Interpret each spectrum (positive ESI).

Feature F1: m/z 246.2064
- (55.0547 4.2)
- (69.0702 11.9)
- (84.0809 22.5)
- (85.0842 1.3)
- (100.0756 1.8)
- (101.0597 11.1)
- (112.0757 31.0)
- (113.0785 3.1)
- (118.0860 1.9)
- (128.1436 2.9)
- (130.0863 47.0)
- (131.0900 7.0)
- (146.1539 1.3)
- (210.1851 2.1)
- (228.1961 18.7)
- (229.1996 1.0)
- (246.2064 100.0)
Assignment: Ion C13H28NO3+, likely [M+H]+ of C13H27NO3; structure open. (p = 0.99). Elutes at 2.9 min.
Peaks: 55.0547 C4H7+ | 69.0702 C5H9+ | 84.0809 C5H10N+ | 101.0597 C5H9O2+ | 112.0757 C6H10NO+ | 118.0860 C5H12NO2+ | 128.1436 C8H18N+ | 130.0863 C6H12NO2+ | 210.1851 C13H24NO+ | 228.1961 C13H26NO2+ | 246.2064 precursor

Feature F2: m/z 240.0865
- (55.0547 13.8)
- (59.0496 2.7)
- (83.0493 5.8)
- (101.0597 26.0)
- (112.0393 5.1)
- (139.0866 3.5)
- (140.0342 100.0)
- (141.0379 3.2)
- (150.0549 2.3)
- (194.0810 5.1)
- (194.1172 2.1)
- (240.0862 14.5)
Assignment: Ion C11H14NO5+, likely [M+H]+ of C11H13NO5; structure open. Likely class: Pyridines and derivatives. (p = 0.95). Elutes at 0.4 min.
Peaks: 55.0547 C4H7+ | 83.0493 C5H7O+ | 101.0597 C5H9O2+ | 112.0393 C5H6NO2+ | 140.0342 C6H6NO3+ | 194.0810 C10H12NO3+ | 240.0862 precursor

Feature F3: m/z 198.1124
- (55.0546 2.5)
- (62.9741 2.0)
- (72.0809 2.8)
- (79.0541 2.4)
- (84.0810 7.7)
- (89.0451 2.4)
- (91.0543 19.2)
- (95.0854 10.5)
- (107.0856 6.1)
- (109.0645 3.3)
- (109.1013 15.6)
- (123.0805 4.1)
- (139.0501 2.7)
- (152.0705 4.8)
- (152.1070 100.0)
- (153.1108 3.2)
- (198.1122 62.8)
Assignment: The ion is C10H16NO3+. (p = 0.99). Elutes at 2.8 min.
Peaks: 84.0810 C5H10N+ | 91.0543 C7H7+ | 95.0854 C7H11+ | 107.0856 C8H11+ | 109.1013 C8H13+ | 123.0805 C8H11O+ | 152.0705 C8H10NO2+ | 152.1070 C9H14NO+ | 198.1122 precursor

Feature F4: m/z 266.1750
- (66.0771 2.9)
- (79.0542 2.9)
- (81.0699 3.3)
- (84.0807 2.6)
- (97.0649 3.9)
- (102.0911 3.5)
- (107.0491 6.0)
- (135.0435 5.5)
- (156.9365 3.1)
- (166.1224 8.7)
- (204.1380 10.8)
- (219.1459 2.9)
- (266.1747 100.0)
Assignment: The ion is C15H24NO3+. (p = 0.98). Elutes at 2.3 min.
Peaks: 79.0542 C6H7+ | 81.0699 C6H9+ | 84.0807 C5H10N+ | 97.0649 C6H9O+ | 102.0911 C5H12NO+ | 107.0491 C7H7O+ | 135.0435 C8H7O2+ | 166.1224 C10H16NO+ | 204.1380 C13H18NO+ | 266.1747 precursor

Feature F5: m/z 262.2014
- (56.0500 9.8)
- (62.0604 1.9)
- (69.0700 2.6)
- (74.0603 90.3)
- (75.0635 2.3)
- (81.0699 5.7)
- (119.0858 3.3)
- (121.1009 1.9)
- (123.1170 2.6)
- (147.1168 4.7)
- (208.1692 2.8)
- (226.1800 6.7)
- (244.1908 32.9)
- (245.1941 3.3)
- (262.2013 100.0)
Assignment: Ion C13H28NO4+, likely [M+H]+ of C13H27NO4; structure open. (p = 0.81). Elutes at 2.4 min.
Peaks: 56.0500 C3H6N+ | 74.0603 C3H8NO+ | 81.0699 C6H9+ | 147.1168 C11H15+ | 226.1800 C13H24NO2+ | 244.1908 C13H26NO3+ | 262.2013 precursor

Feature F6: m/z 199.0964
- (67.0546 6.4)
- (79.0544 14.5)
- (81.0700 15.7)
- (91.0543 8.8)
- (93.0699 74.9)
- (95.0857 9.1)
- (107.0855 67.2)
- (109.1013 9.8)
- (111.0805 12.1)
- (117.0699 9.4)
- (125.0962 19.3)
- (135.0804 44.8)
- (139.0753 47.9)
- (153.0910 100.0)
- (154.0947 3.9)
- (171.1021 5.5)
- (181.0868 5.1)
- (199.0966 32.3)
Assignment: Level 3: related to the [M+H]+ ion of Hydroxyphenyllactic acid, O=C(O)C(O)Cc1ccc(O)cc1, with +CH4 (+16.0313 Da). Ion C10H15O4+, neutral C10H14O4. The link is tentative. Elutes at 2.4 min.
Peaks: 67.0546 C5H7+ | 79.0544 C6H7+ | 81.0700 C6H9+ | 91.0543 C7H7+ | 93.0699 C7H9+ | 95.0857 C7H11+ | 107.0855 C8H11+ | 109.1013 C8H13+ | 111.0805 C7H11O+ | 125.0962 C8H13O+ | 135.0804 C9H11O+ | 139.0753 C8H11O2+ | 153.0910 C9H13O2+ | 181.0868 C10H13O3+ | 199.0966 precursor

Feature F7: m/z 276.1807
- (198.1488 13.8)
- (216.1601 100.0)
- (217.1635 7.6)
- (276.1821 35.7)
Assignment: Ion C13H26NO5+, likely [M+H]+ of C13H25NO5; structure open. (p = 0.96). Elutes at 2.2 min.
Peaks: 198.1488 C11H20NO2+ | 216.1601 C11H22NO3+ | 276.1821 precursor

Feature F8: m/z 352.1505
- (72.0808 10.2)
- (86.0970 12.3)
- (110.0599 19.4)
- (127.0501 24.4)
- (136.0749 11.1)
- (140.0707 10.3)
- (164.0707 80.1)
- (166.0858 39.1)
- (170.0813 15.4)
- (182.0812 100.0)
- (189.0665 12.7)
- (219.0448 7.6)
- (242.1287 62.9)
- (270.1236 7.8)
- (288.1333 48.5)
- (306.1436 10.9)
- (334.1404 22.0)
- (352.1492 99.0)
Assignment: Ion C16H22N3O6+, likely [M+H]+ of C16H21N3O6; structure open. (p = 0.78). Elutes at 2.4 min.
Peaks: 72.0808 C4H10N+ | 86.0970 C5H12N+ | 110.0599 C6H8NO+ | 127.0501 C5H7N2O2+ | 136.0749 C8H10NO+ | 140.0707 C7H10NO2+ | 164.0707 C9H10NO2+ | 166.0858 C9H12NO2+ | 170.0813 C8H12NO3+ | 182.0812 C9H12NO3+ | 189.0665 C10H9N2O2+ | 242.1287 C14H16N3O+ | 270.1236 C15H16N3O2+ | 288.1333 C15H18N3O3+ | 334.1404 C16H20N3O5+ | 352.1492 precursor

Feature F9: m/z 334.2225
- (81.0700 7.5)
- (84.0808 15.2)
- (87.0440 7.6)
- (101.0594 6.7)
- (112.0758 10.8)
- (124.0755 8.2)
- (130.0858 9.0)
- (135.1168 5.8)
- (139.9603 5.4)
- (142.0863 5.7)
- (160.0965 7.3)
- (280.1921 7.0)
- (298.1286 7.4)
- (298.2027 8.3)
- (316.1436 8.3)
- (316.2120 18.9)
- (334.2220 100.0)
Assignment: Tentative composition C16H32NO6+. (p = 0.79). Elutes at 2.5 min.
Peaks: 81.0700 C6H9+ | 84.0808 C5H10N+ | 87.0440 C4H7O2+ | 101.0594 C5H9O2+ | 112.0758 C6H10NO+ | 124.0755 C7H10NO+ | 130.0858 C6H12NO2+ | 135.1168 C10H15+ | 142.0863 C7H12NO2+ | 160.0965 C7H14NO3+ | 316.2120 C16H30NO5+ | 334.2220 precursor

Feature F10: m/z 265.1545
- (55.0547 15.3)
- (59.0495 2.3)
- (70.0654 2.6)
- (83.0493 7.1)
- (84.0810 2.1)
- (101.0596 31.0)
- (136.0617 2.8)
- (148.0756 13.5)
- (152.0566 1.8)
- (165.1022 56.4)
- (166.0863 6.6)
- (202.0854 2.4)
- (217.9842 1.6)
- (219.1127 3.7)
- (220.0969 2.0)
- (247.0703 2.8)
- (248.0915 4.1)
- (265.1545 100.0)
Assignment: The ion is C14H21N2O3+. (p = 0.96). Elutes at 0.5 min.
Peaks: 55.0547 C4H7+ | 59.0495 C3H7O+ | 70.0654 C4H8N+ | 83.0493 C5H7O+ | 101.0596 C5H9O2+ | 148.0756 C9H10NO+ | 165.1022 C9H13N2O+ | 166.0863 C9H12NO2+ | 202.0854 C12H12NO2+ | 219.1127 C12H15N2O2+ | 265.1545 precursor

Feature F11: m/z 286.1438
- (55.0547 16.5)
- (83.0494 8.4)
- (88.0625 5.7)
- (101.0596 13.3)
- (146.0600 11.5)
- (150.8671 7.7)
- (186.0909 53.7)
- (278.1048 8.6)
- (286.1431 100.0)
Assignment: The ion is C17H20NO3+. (p = 1.00). Elutes at 2.1 min.
Peaks: 55.0547 C4H7+ | 83.0494 C5H7O+ | 101.0596 C5H9O2+ | 146.0600 C9H8NO+ | 186.0909 C12H12NO+ | 286.1431 precursor

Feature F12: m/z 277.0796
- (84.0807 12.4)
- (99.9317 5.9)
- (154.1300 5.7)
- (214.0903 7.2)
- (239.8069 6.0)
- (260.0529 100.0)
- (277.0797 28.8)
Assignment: The ion is C11H14N2NaO5+. This ion alone may not settle the call. (p = 0.98). Elutes at 2.6 min.
Peaks: 84.0807 C5H10N+ | 260.0529 C11H11NNaO5+ | 277.0797 precursor

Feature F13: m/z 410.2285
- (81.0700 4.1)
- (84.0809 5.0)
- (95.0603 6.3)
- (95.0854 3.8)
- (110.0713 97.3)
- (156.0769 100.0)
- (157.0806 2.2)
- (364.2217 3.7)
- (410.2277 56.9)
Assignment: Tentative composition C20H32N3O6+. Likely class: Carboxylic acids and derivatives. (p = 0.60). Elutes at 2.9 min.
Peaks: 81.0700 C6H9+ | 84.0809 C5H10N+ | 95.0603 C5H7N2+ | 110.0713 C5H8N3+ | 156.0769 C6H10N3O2+ | 410.2277 precursor

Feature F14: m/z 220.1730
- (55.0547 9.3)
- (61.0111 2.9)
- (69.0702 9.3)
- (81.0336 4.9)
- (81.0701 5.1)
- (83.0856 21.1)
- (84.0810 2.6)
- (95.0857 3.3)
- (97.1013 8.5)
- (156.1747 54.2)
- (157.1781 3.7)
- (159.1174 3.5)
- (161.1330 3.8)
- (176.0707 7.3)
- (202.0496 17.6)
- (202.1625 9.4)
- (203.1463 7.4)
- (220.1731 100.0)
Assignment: Ion C11H26NOS+, likely [M+H]+ of C11H25NOS; structure open. (p = 0.92). Elutes at 2.6 min.
Chance of each structure for C11H25NOS [M+H]+: C[S+]([O-])CCCCCCCCCCN (in silico), p=0.22 | none of these, p=0.78
Peaks: 55.0547 C4H7+ | 61.0111 C2H5S+ | 69.0702 C5H9+ | 81.0701 C6H9+ | 83.0856 C6H11+ | 84.0810 C5H10N+ | 95.0857 C7H11+ | 97.1013 C7H13+ | 156.1747 C10H22N+ | 202.1625 C11H24NS+ | 203.1463 C11H23OS+ | 220.1731 precursor

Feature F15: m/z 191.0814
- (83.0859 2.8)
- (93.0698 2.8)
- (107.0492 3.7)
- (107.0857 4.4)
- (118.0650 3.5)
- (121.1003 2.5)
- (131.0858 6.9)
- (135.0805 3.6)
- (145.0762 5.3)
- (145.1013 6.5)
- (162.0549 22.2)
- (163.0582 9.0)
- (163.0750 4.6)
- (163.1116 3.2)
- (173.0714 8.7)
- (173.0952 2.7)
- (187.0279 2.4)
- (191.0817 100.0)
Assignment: The ion is C10H11N2O2+. (p = 1.00). Elutes at 2.8 min.
Peaks: 93.0698 C7H9+ | 107.0492 C7H7O+ | 107.0857 C8H11+ | 118.0650 C8H8N+ | 135.0805 C9H11O+ | 145.0762 C9H9N2+ | 162.0549 C9H8NO2+ | 173.0714 C10H9N2O+ | 191.0817 precursor

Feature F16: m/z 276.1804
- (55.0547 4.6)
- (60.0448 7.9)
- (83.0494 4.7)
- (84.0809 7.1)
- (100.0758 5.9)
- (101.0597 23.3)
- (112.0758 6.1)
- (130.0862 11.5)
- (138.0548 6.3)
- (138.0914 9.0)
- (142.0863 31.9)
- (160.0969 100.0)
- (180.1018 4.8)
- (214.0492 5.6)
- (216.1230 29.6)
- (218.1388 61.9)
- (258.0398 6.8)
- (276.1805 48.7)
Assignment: Ion C13H26NO5+, likely [M+H]+ of C13H25NO5; structure open. (p = 0.78). Elutes at 0.4 min.
Peaks: 55.0547 C4H7+ | 60.0448 C2H6NO+ | 83.0494 C5H7O+ | 84.0809 C5H10N+ | 100.0758 C5H10NO+ | 101.0597 C5H9O2+ | 112.0758 C6H10NO+ | 130.0862 C6H12NO2+ | 138.0548 C7H8NO2+ | 138.0914 C8H12NO+ | 142.0863 C7H12NO2+ | 160.0969 C7H14NO3+ | 180.1018 C10H14NO2+ | 216.1230 C10H18NO4+ | 218.1388 C10H20NO4+ | 276.1805 precursor

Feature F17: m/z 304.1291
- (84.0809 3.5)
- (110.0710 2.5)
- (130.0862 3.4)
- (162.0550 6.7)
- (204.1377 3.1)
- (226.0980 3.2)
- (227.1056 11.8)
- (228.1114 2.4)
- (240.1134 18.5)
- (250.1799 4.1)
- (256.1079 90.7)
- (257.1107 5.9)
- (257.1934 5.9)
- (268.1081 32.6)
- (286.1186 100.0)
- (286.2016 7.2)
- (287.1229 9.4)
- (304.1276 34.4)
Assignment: Tentative composition C15H18N3O4+. (p = 0.84). Elutes at 2.7 min.
Peaks: 162.0550 C9H8NO2+ | 227.1056 C13H13N3O+• | 240.1134 C14H14N3O+ | 256.1079 C14H14N3O2+ | 268.1081 C15H14N3O2+ | 286.1186 C15H16N3O3+ | 304.1276 precursor

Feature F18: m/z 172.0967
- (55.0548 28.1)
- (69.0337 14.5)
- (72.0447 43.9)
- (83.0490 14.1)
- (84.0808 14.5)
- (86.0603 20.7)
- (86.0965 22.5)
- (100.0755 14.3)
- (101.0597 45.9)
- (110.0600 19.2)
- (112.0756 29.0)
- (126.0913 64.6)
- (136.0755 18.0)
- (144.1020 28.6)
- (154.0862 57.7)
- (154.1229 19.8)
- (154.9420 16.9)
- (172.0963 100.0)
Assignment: Ion C8H14NO3+, likely [M+H]+ of C8H13NO3; structure open. (p = 0.82). Elutes at 0.5 min.
Peaks: 55.0548 C4H7+ | 69.0337 C4H5O+ | 72.0447 C3H6NO+ | 83.0490 C5H7O+ | 84.0808 C5H10N+ | 86.0603 C4H8NO+ | 86.0965 C5H12N+ | 100.0755 C5H10NO+ | 101.0597 C5H9O2+ | 110.0600 C6H8NO+ | 112.0756 C6H10NO+ | 126.0913 C7H12NO+ | 136.0755 C8H10NO+ | 144.1020 C7H14NO2+ | 154.0862 C8H12NO2+ | 172.0963 precursor

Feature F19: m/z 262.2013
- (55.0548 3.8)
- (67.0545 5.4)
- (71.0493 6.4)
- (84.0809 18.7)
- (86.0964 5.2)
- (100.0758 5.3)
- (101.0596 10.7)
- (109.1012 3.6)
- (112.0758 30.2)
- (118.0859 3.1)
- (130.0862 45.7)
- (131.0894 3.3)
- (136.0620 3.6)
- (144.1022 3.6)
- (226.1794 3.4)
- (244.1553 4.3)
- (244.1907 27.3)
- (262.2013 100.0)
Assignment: The ion is C13H28NO4+. (p = 1.00). Elutes at 0.6 min.
Peaks: 55.0548 C4H7+ | 67.0545 C5H7+ | 71.0493 C4H7O+ | 84.0809 C5H10N+ | 86.0964 C5H12N+ | 100.0758 C5H10NO+ | 101.0596 C5H9O2+ | 109.1012 C8H13+ | 112.0758 C6H10NO+ | 118.0859 C5H12NO2+ | 130.0862 C6H12NO2+ | 144.1022 C7H14NO2+ | 226.1794 C13H24NO2+ | 244.1907 C13H26NO3+ | 262.2013 precursor

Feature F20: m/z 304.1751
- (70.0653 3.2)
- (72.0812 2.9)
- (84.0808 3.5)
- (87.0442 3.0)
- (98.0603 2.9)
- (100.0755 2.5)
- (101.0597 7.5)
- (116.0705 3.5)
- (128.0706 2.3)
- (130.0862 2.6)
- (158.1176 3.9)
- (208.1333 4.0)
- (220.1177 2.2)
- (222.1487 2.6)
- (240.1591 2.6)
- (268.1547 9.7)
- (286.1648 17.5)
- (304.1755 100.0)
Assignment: The ion is C14H26NO6+. (p = 0.99). Elutes at 0.4 min.
Peaks: 70.0653 C4H8N+ | 72.0812 C4H10N+ | 84.0808 C5H10N+ | 87.0442 C4H7O2+ | 98.0603 C5H8NO+ | 100.0755 C5H10NO+ | 101.0597 C5H9O2+ | 116.0705 C5H10NO2+ | 128.0706 C6H10NO2+ | 130.0862 C6H12NO2+ | 158.1176 C8H16NO2+ | 208.1333 C12H18NO2+ | 220.1177 C9H18NO5+ | 222.1487 C13H20NO2+ | 240.1591 C13H22NO3+ | 268.1547 C14H22NO4+ | 286.1648 C14H24NO5+ | 304.1755 precursor

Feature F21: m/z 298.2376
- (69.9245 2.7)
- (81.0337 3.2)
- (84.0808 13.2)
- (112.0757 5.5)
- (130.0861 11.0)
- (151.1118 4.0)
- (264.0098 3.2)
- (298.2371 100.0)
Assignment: Ion C17H32NO3+, likely [M+H]+ of C17H31NO3; structure open. (p = 0.95). Elutes at 2.7 min.
Peaks: 81.0337 C5H5O+ | 84.0808 C5H10N+ | 112.0757 C6H10NO+ | 130.0861 C6H12NO2+ | 151.1118 C10H15O+ | 298.2371 precursor

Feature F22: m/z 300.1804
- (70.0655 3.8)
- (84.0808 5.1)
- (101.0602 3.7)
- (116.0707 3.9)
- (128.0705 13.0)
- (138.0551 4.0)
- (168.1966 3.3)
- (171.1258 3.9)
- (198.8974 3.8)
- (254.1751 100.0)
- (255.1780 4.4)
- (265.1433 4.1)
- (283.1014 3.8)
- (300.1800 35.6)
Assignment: The ion is C15H26NO5+. Likely class: Carboxylic acids and derivatives. (p = 1.00). Elutes at 2.5 min.
Peaks: 84.0808 C5H10N+ | 128.0705 C6H10NO2+ | 138.0551 C7H8NO2+ | 254.1751 C14H24NO3+ | 265.1433 C15H21O4+ | 300.1800 precursor

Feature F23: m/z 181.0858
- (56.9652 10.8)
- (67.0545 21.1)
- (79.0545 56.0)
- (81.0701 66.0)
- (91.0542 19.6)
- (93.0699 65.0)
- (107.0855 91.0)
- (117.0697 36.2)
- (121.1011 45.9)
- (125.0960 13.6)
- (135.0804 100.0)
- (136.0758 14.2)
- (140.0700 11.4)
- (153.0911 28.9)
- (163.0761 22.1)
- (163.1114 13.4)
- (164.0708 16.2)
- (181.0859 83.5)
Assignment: The ion is C10H13O3+. (p = 1.00). Elutes at 2.5 min.
Peaks: 67.0545 C5H7+ | 79.0545 C6H7+ | 81.0701 C6H9+ | 91.0542 C7H7+ | 93.0699 C7H9+ | 107.0855 C8H11+ | 117.0697 C9H9+ | 125.0960 C8H13O+ | 135.0804 C9H11O+ | 153.0911 C9H13O2+ | 163.0761 C10H11O2+ | 181.0859 precursor

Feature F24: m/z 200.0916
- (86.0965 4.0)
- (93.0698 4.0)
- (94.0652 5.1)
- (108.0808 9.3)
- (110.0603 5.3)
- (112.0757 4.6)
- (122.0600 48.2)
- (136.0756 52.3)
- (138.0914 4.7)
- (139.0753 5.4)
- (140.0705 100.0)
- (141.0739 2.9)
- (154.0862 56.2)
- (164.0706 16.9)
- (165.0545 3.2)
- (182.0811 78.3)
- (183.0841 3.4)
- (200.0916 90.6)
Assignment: Level 3: related to the [M+H]+ ion of Hydroxyphenyllactic acid, O=C(O)C(O)Cc1ccc(O)cc1, with +H3N (+17.0265 Da). That gives C9H14NO4+. The formula is firmer than the structure. Elutes at 0.5 min.
Peaks: 93.0698 C7H9+ | 108.0808 C7H10N+ | 112.0757 C6H10NO+ | 122.0600 C7H8NO+ | 136.0756 C8H10NO+ | 140.0705 C7H10NO2+ | 154.0862 C8H12NO2+ | 164.0706 C9H10NO2+ | 165.0545 C9H9O3+ | 182.0811 C9H12NO3+ | 200.0916 precursor

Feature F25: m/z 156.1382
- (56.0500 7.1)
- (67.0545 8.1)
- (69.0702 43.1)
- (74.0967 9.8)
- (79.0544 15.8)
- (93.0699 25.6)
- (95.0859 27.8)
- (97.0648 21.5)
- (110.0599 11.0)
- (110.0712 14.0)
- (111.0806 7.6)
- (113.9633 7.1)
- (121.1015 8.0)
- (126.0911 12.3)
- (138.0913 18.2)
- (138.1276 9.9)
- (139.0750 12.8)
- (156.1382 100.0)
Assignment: The ion is C9H18NO+. (p = 0.94). Elutes at 1.8 min.
Peaks: 56.0500 C3H6N+ | 67.0545 C5H7+ | 69.0702 C5H9+ | 74.0967 C4H12N+ | 79.0544 C6H7+ | 93.0699 C7H9+ | 95.0859 C7H11+ | 97.0648 C6H9O+ | 111.0806 C7H11O+ | 121.1015 C9H13+ | 126.0911 C7H12NO+ | 138.1276 C9H16N+ | 156.1382 precursor

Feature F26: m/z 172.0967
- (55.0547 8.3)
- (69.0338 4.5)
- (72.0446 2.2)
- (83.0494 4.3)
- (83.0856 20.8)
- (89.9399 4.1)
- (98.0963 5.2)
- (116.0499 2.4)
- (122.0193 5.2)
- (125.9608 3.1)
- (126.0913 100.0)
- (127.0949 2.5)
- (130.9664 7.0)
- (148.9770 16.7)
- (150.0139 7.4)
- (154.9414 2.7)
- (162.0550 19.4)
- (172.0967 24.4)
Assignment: Ion C8H14NO3+, likely [M+H]+ of C8H13NO3; structure open. (p = 0.96). Elutes at 1.9 min.
Peaks: 55.0547 C4H7+ | 69.0338 C4H5O+ | 83.0494 C5H7O+ | 83.0856 C6H11+ | 98.0963 C6H12N+ | 126.0913 C7H12NO+ | 172.0967 precursor

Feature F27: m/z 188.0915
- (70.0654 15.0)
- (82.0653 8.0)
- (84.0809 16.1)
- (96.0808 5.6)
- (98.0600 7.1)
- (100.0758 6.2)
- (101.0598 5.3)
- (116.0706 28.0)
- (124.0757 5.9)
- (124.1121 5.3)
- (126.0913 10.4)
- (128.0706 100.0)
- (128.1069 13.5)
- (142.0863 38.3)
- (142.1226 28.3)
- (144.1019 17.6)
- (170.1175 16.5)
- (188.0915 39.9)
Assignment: Ion C8H14NO4+, likely [M+H]+ of C8H13NO4; structure open. Likely class: Carboxylic acids and derivatives. (p = 0.93). Elutes at 0.4 min.
Peaks: 70.0654 C4H8N+ | 82.0653 C5H8N+ | 84.0809 C5H10N+ | 96.0808 C6H10N+ | 98.0600 C5H8NO+ | 100.0758 C5H10NO+ | 101.0598 C5H9O2+ | 116.0706 C5H10NO2+ | 124.0757 C7H10NO+ | 126.0913 C7H12NO+ | 128.0706 C6H10NO2+ | 142.0863 C7H12NO2+ | 144.1019 C7H14NO2+ | 188.0915 precursor

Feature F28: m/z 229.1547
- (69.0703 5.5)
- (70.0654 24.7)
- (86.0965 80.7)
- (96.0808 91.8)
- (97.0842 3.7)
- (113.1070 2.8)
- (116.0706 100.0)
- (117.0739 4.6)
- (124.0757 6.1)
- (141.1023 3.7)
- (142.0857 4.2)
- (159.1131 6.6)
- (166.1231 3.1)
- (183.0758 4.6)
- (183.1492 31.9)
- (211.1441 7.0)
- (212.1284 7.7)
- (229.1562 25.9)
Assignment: Ion C11H21N2O3+, likely [M+H]+ of C11H20N2O3; structure open. Likely class: Carboxylic acids and derivatives. (p = 0.96). Elutes at 0.6 min.
Peaks: 69.0703 C5H9+ | 70.0654 C4H8N+ | 86.0965 C5H12N+ | 96.0808 C6H10N+ | 116.0706 C5H10NO2+ | 124.0757 C7H10NO+ | 142.0857 C7H12NO2+ | 159.1131 C7H15N2O2+ | 183.1492 C10H19N2O+ | 211.1441 C11H19N2O2+ | 212.1284 C11H18NO3+ | 229.1562 precursor

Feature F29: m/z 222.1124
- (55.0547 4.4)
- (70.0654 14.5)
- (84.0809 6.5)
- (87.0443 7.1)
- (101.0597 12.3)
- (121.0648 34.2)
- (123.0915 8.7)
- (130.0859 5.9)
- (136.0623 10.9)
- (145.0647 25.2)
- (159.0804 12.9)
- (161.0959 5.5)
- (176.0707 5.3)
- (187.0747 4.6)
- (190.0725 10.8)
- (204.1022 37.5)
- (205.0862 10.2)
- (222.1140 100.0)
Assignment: The ion is C12H16NO3+. (p = 0.95). Elutes at 0.5 min.
Peaks: 55.0547 C4H7+ | 70.0654 C4H8N+ | 84.0809 C5H10N+ | 87.0443 C4H7O2+ | 101.0597 C5H9O2+ | 121.0648 C8H9O+ | 130.0859 C6H12NO2+ | 145.0647 C10H9O+ | 159.0804 C11H11O+ | 161.0959 C11H13O+ | 176.0707 C10H10NO2+ | 187.0747 C12H11O2+ | 204.1022 C12H14NO2+ | 205.0862 C12H13O3+ | 222.1140 precursor

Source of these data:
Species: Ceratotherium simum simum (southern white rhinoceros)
Acquired on: Q Exactive
Setting: zoo
Sex: female
Method: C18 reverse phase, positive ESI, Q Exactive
Extract: methanol-water (1:1)
Material: feces
Health: healthy
Latitude and longitude as deposited: 32.88 N, 117.23 W
Dataset: SD Zoo - Rhino fecal samples 2019
Tags: Rhino, fecal
Repository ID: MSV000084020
